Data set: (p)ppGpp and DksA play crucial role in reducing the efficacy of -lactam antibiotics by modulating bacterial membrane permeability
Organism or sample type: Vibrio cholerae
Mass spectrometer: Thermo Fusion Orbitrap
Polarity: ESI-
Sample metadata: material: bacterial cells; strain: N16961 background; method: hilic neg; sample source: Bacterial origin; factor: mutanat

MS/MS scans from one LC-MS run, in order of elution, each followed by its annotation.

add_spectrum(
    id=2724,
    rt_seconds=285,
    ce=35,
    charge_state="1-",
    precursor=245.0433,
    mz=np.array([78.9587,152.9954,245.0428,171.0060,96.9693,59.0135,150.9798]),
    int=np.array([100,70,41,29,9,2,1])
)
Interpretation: The ion is C6H14O8P-. (p = 1.00).
Peaks: 245.0428: precursor; 171.0060: C3H8O6P- loss of C3H6O2; 152.9954: C3H6O5P- loss of C3H8O3; 96.9693: H2O4P- loss of C6H12O4; 78.9587: O3P- loss of C6H14O5

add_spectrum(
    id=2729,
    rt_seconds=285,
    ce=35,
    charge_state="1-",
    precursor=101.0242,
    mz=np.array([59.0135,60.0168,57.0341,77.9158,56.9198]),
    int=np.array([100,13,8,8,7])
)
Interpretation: The ion is C4H5O3-. May be an in-source fragment. (p = 0.97).
Peaks: 59.0135: C2H3O2- loss of C2H2O; 57.0341: C3H5O- loss of CO2

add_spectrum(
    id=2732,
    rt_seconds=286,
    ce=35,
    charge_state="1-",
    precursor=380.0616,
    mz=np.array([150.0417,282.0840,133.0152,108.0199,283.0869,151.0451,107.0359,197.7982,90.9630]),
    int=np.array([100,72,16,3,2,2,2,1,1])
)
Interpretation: Best formula C10H16N5O9P as [M-H]-; not identified further.
Peaks: 282.0840: C10H12N5O5- loss of H3PO4; 150.0417: C5H4N5O-

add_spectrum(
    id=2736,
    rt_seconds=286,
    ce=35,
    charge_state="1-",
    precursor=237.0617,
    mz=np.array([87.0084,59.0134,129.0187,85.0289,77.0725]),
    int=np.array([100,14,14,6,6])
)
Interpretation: The ion is C8H13O8-. (p = 0.99).
Candidates for C8H14O8 [M-H]-, with the chance of each: 3-Deoxy-manno-oct-2-ulosonic acid, O=C(O)C1(O)CC(O)C(O)C(C(O)CO)O1 (31%); O=C(O)C(=O)CC(O)C(O)C(O)C(O)CO (25%); not listed (44%)
Peaks: 129.0187: C5H5O4- loss of C3H8O4; 87.0084: C3H3O3- loss of C5H10O5; 85.0289: C4H5O2- loss of C4H8O6; 59.0134: C2H3O2- loss of C6H10O6

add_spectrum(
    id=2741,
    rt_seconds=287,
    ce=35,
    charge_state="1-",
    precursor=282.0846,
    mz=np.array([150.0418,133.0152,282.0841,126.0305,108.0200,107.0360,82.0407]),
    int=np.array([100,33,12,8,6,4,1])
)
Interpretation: Neutral formula C10H13N5O5 ([M-H]-); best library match Guanosine, SMILES Nc1nc(=O)c2ncn(C3OC(CO)C(O)C3O)c2[nH]1. Belongs to Nucleosides, nucleotides, and analogues > Purine nucleosides. Co-elutes with 2732, which gives this ion as a fragment: possibly formed in the source.
Peaks: 282.0841: precursor; 150.0418: C5H4N5O- from *n1cnc2c(=O)nc(N)[nH]c21; 126.0305: C4H4N3O2- loss of C6H8N2O3; 108.0200: C4H2N3O- loss of C6H10N2O4; 107.0360: C4H3N4- loss of C6H9NO5; 82.0407: C3H4N3-

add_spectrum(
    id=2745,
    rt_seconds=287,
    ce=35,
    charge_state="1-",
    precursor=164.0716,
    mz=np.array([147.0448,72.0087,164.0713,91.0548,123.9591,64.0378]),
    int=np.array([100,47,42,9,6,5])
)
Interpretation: Phenylalanine, NC(Cc1ccccc1)C(=O)O; C9H11NO2, [M-H]-. No standard was run. Class: Carboxylic acids and derivatives. (p = 0.97).
Candidates for C9H11NO2 [M-H]-, with the chance of each: Phenylalanine, NC(Cc1ccccc1)C(=O)O (97%); not listed (3%)
Peaks: 164.0713: precursor; 147.0448: C9H7O2- loss of NH3; 91.0548: C7H7- from *Cc1ccccc1; 72.0087: C2H2NO2- loss of C7H8

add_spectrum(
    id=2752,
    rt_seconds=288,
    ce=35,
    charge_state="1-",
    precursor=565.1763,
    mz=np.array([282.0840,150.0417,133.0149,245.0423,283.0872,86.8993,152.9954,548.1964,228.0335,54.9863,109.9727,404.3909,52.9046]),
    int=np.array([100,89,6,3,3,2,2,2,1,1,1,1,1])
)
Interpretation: The ion is C20H25N10O10-. (p = 0.99).
Peaks: 150.0417: C5H4N5O-

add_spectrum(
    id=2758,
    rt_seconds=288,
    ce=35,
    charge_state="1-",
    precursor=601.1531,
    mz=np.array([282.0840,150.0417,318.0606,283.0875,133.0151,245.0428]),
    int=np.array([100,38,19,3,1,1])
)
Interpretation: The ion is C20H26ClN10O10-. This ion alone may not settle the call. (p = 0.97).
Peaks: 150.0417: C5H4N5O-

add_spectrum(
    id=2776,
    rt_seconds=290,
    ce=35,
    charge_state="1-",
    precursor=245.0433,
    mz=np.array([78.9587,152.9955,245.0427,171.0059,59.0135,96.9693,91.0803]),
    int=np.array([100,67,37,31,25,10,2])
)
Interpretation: The ion is C6H14O8P-. (p = 1.00).
Peaks: 245.0427: precursor; 171.0059: C3H8O6P- loss of C3H6O2; 152.9955: C3H6O5P- loss of C3H8O3; 96.9693: H2O4P- loss of C6H12O4; 78.9587: O3P- loss of C6H14O5; 59.0135: C2H3O2- loss of C4H11O6P

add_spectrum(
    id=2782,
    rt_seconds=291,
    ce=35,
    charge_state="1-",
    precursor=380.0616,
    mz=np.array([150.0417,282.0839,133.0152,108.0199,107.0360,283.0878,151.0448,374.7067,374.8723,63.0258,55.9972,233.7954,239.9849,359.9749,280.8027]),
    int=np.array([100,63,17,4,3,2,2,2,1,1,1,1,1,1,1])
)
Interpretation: Level 4: C10H16N5O9P | [M-H]-.
Peaks: 282.0839: C10H12N5O5- loss of H3PO4; 150.0417: C5H4N5O-

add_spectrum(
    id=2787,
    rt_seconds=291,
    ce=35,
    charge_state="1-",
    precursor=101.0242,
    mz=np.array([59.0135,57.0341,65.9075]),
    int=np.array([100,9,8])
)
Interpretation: The ion is C4H5O3-. May be an in-source fragment. (p = 1.00).
Peaks: 59.0135: C2H3O2- loss of C2H2O; 57.0341: C3H5O- loss of CO2

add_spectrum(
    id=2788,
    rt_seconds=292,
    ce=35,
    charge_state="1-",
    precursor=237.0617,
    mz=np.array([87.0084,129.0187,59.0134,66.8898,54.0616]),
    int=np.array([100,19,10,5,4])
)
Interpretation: The ion is C8H13O8-. (p = 0.99).
Candidates for C8H14O8 [M-H]-, with the chance of each: 3-Deoxy-manno-oct-2-ulosonic acid, O=C(O)C1(O)CC(O)C(O)C(C(O)CO)O1 (31%); O=C(O)C(=O)CC(O)C(O)C(O)C(O)CO (25%); not listed (44%)
Peaks: 129.0187: C5H5O4- loss of C3H8O4; 87.0084: C3H3O3- loss of C5H10O5; 59.0134: C2H3O2- loss of C6H10O6

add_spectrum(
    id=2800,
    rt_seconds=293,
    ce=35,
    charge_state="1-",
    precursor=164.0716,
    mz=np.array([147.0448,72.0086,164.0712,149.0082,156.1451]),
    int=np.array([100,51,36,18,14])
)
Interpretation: Ion C9H10NO2-, likely [M-H]- of C9H11NO2; structure open. (p = 0.98).
Candidates for C9H11NO2 [M-H]-, with the chance of each: Phenylalanine, NC(Cc1ccccc1)C(=O)O (32%); not listed (68%)
Peaks: 164.0712: precursor; 147.0448: C9H7O2- loss of NH3; 72.0086: C2H2NO2- loss of C7H8

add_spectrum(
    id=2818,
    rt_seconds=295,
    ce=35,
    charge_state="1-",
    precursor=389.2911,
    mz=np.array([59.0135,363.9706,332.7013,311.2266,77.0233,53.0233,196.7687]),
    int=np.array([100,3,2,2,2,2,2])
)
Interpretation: The ion is C21H41O6-. (p = 0.92).
Peaks: 59.0135: C2H3O2-

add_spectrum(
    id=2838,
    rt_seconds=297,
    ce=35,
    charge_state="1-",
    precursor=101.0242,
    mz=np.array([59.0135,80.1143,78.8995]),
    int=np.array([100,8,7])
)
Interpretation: The ion is C4H5O3-. May be an in-source fragment. (p = 1.00).
Peaks: 59.0135: C2H3O2- loss of C2H2O

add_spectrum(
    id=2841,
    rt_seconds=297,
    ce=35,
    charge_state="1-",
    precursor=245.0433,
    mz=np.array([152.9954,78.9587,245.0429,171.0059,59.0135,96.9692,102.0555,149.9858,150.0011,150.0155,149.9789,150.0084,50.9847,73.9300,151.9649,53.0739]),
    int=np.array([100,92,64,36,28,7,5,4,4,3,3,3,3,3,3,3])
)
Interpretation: The ion is C6H14O8P-. (p = 1.00).
Peaks: 245.0429: precursor; 171.0059: C3H8O6P- loss of C3H6O2; 152.9954: C3H6O5P- loss of C3H8O3; 96.9692: H2O4P- loss of C6H12O4; 78.9587: O3P- loss of C6H14O5; 59.0135: C2H3O2- loss of C4H11O6P

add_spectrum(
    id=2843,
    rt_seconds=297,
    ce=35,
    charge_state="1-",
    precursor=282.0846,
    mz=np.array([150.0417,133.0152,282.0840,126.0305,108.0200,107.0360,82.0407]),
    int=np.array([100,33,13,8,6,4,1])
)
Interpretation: Level 2: Guanosine | C10H13N5O5 | [M-H]- | Nc1nc(=O)c2ncn(C3OC(CO)C(O)C3O)c2[nH]1. Class: Nucleosides, nucleotides, and analogues / Purine nucleosides.
Peaks: 282.0840: precursor; 150.0417: C5H4N5O- from *n1cnc2c(=O)nc(N)[nH]c21; 126.0305: C4H4N3O2- loss of C6H8N2O3; 108.0200: C4H2N3O- loss of C6H10N2O4; 107.0360: C4H3N4- loss of C6H9NO5; 82.0407: C3H4N3-

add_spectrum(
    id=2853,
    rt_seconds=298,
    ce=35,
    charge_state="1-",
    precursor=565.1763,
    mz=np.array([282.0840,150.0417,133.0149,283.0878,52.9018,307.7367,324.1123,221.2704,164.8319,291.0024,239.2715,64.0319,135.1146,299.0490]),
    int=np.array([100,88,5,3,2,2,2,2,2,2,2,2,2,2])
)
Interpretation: The ion is C20H25N10O10-. (p = 0.99).
Peaks: 150.0417: C5H4N5O-

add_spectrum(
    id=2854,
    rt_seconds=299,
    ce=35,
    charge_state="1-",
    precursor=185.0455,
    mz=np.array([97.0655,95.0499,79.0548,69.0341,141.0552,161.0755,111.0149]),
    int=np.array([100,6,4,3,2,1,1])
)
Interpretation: Ion C8H9O5-, likely [M-H]- of C8H10O5; structure open. (p = 0.97).
Candidates for C8H10O5 [M-H]-, with the chance of each: 3-(2-hydroxy-4-methyl-5-oxo-2H-furan-3-yl)propanoic acid, CC1=C(CCC(=O)O)C(O)OC1=O (10%); not listed (90%)
Peaks: 97.0655: C6H9O- loss of C2O4; 95.0499: C6H7O- loss of C2H2O4

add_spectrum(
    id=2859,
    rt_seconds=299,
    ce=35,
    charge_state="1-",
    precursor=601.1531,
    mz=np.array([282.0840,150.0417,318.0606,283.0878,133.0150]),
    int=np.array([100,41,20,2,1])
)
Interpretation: The ion is C20H26ClN10O10-. This ion alone may not settle the call. (p = 0.97).
Peaks: 150.0417: C5H4N5O-

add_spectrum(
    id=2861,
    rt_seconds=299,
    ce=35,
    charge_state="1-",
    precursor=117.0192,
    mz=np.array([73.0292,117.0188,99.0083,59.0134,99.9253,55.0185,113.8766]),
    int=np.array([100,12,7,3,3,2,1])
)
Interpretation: The ion is C4H5O4-. (p = 1.00).
Peaks: 117.0188: precursor; 99.0083: C4H3O3- loss of H2O; 73.0292: C3H5O2- loss of CO2

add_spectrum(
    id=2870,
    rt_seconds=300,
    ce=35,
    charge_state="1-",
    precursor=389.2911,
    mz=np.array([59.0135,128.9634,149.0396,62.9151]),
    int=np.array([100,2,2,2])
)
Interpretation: The ion is C21H41O6-. (p = 0.96).
Peaks: 59.0135: C2H3O2-

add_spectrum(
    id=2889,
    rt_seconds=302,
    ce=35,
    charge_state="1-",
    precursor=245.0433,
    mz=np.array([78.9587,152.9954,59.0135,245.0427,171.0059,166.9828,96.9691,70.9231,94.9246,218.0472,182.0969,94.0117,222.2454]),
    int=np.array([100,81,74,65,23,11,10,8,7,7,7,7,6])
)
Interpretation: The ion is C6H14O8P-. Class: Organic phosphoric acids and derivatives. (p = 0.97).
Peaks: 245.0427: precursor; 171.0059: C3H8O6P- loss of C3H6O2; 152.9954: C3H6O5P- loss of C3H8O3; 96.9691: H2O4P- loss of C6H12O4; 78.9587: O3P- loss of C6H14O5; 59.0135: C2H3O2- loss of C4H11O6P

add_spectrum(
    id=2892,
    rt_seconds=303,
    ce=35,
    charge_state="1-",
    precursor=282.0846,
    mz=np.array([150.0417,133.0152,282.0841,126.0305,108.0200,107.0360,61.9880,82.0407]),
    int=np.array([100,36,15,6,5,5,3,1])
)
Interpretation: Putatively Guanosine (C10H13N5O5, [M-H]-): c1(=O)nc(N)[nH]c2c1ncn2C1OC(CO)C(O)C1O. Belongs to Nucleosides, nucleotides, and analogues > Purine nucleosides. Co-elutes with 2859, which gives this ion as a fragment: possibly formed in the source.
Peaks: 282.0841: precursor; 150.0417: C5H4N5O- from *n1cnc2c(=O)nc(N)[nH]c21; 126.0305: C4H4N3O2- loss of C6H8N2O3; 108.0200: C4H2N3O- loss of C6H10N2O4; 107.0360: C4H3N4- loss of C6H9NO5; 82.0407: C3H4N3-

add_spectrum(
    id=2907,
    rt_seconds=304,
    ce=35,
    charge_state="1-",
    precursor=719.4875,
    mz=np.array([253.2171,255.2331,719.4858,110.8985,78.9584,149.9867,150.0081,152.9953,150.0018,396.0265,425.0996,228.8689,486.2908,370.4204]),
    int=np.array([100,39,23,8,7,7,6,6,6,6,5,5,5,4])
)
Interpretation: PG 16:0_16:1, C38H73O10P, [M-H]-; phosphatidylglycerol (or its isomer BMP) by its class-specific fragments.
Peaks: 719.4858: precursor; 255.2331: C16H31O2-; 253.2171: C16H29O2-; 152.9953: C3H6O5P-; 78.9584: O3P-

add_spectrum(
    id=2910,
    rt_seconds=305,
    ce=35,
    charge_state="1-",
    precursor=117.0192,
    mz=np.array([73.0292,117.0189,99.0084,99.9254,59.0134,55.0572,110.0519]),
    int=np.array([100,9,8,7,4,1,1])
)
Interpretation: The ion is C4H5O4-. (p = 1.00).
Peaks: 117.0189: precursor; 99.0084: C4H3O3- loss of H2O; 73.0292: C3H5O2- loss of CO2; 59.0134: C2H3O2- loss of C2H2O2

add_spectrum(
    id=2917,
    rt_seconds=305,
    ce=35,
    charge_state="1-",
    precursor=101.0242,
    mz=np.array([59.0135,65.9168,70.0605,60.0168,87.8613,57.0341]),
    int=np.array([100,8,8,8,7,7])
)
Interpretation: The ion is C4H5O3-. (p = 0.97).
Peaks: 59.0135: C2H3O2- loss of C2H2O; 57.0341: C3H5O- loss of CO2

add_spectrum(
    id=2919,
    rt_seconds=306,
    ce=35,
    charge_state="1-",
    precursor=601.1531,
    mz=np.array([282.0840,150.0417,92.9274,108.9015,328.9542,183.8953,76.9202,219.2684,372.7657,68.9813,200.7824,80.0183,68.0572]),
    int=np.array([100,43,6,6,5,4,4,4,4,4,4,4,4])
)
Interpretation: The ion is C20H26ClN10O10-. This ion alone may not settle the call. (p = 0.93).
Peaks: 150.0417: C5H4N5O-

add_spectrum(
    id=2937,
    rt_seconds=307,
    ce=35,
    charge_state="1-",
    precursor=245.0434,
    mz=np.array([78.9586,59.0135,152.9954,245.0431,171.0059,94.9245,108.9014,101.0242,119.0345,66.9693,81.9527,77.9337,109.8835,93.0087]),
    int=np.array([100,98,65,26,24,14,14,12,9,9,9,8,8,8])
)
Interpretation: The ion is C6H14O8P-. Class: Organic phosphoric acids and derivatives. (p = 0.97).
Peaks: 245.0431: precursor; 171.0059: C3H8O6P- loss of C3H6O2; 152.9954: C3H6O5P- loss of C3H8O3; 119.0345: C4H7O4- loss of C2H7O4P; 101.0242: C4H5O3- loss of C2H9O5P; 78.9586: O3P- loss of C6H14O5; 59.0135: C2H3O2- loss of C4H11O6P
